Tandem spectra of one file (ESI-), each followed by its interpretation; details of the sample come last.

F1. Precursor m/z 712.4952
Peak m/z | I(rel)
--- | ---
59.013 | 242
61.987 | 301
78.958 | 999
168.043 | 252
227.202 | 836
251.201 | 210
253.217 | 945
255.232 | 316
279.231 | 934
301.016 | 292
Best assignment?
Level 3: PE 16:1_18:2 | C39H72NO8P | [M-H]-.
Assigned peaks: 59.013 C2H3O2-; 78.958 O3P-; 168.043 C4H11NO4P-; 251.201 C16H27O2-; 255.232 C16H31O2-; 279.231 C18H31O2-

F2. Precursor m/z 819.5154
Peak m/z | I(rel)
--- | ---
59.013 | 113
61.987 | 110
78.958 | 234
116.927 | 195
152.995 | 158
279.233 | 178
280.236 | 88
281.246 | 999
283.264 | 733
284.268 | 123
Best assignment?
Lipid: PG 40:7 (C46H77O10P, [M-H]-). Only the total of carbons and double bonds is known.
Assigned peaks: 59.013 C2H3O2-; 78.958 O3P-; 281.246 C18H33O2-

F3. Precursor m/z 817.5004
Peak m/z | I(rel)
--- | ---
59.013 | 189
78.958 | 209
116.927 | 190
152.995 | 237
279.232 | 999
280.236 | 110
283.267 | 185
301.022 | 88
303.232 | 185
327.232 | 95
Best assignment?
Ion formula probably C46H74O10P-.
Assigned peaks: 59.013 C2H3O2-; 78.958 O3P-; 279.232 C18H31O2-; 327.232 C22H31O2-

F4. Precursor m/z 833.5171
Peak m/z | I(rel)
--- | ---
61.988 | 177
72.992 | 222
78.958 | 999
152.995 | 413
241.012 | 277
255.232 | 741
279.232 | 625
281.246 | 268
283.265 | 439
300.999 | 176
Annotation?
phosphatidylinositol; PI 16:0_18:2; C43H79O13P; [M-H]-. Double-bond positions are not determined.
Assigned peaks: 72.992 C2HO3-; 78.958 O3P-; 255.232 C16H31O2-; 279.232 C18H31O2-; 281.246 C18H33O2-

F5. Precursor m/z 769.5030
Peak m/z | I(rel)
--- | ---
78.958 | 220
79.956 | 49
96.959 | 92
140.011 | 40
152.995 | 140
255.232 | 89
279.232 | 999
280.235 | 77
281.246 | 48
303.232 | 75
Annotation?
phosphatidylglycerol (or its isomer BMP); PG 18:2_18:2; C42H75O10P; [M-H]-.
Assigned peaks: 78.958 O3P-; 255.232 C16H31O2-; 279.232 C18H31O2-; 281.246 C18H33O2-; 303.232 C20H31O2-

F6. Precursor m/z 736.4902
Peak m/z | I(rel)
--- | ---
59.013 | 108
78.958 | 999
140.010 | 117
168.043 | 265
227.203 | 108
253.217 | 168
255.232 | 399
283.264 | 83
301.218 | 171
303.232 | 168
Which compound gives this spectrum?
Likely formula C41H72NO8P ([M-H]-, ion C41H71NO8P-). Class: Glycerophospholipids.
Assigned peaks: 59.013 C2H3O2-; 78.958 O3P-; 140.010 C2H7NO4P-; 168.043 C4H11NO4P-; 255.232 C16H31O2-; 283.264 C18H35O2-; 303.232 C20H31O2-

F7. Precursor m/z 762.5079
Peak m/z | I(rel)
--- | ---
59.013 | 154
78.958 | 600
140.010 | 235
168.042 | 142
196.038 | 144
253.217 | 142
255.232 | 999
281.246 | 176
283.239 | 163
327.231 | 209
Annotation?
phosphatidylethanolamine; PE 16:0_22:6; C43H74NO8P; [M-H]-.
Assigned peaks: 59.013 C2H3O2-; 78.958 O3P-; 140.010 C2H7NO4P-; 168.042 C4H11NO4P-; 196.038 C5H11NO5P-; 255.232 C16H31O2-; 281.246 C18H33O2-; 327.231 C22H31O2-

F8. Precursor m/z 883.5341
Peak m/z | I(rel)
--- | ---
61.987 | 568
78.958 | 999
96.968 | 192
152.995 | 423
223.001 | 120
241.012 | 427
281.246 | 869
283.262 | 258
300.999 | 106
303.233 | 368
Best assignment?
PI 18:1_20:4, C47H81O13P, [M-H]-; phosphatidylinositol by its class-specific fragments. Double-bond positions are not determined.
Assigned peaks: 78.958 O3P-; 96.968 H2O4P-; 281.246 C18H33O2-; 283.262 C18H35O2-

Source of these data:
Organism listed for the study: Rattus norvegicus
Instrument: Thermo Q Exactive HF-X Orbitrap
Method: negative ion mode, reversed phase HSS T3
Run details: material: Rat H9C2 cell line; chromatography: Reversed phase; ACQUITY UPLC HSS T3 (100 x 2.1mm,1.8um)
Project: The metabolic effects of succinylation and desuccinylation of HADHB at lysine 292
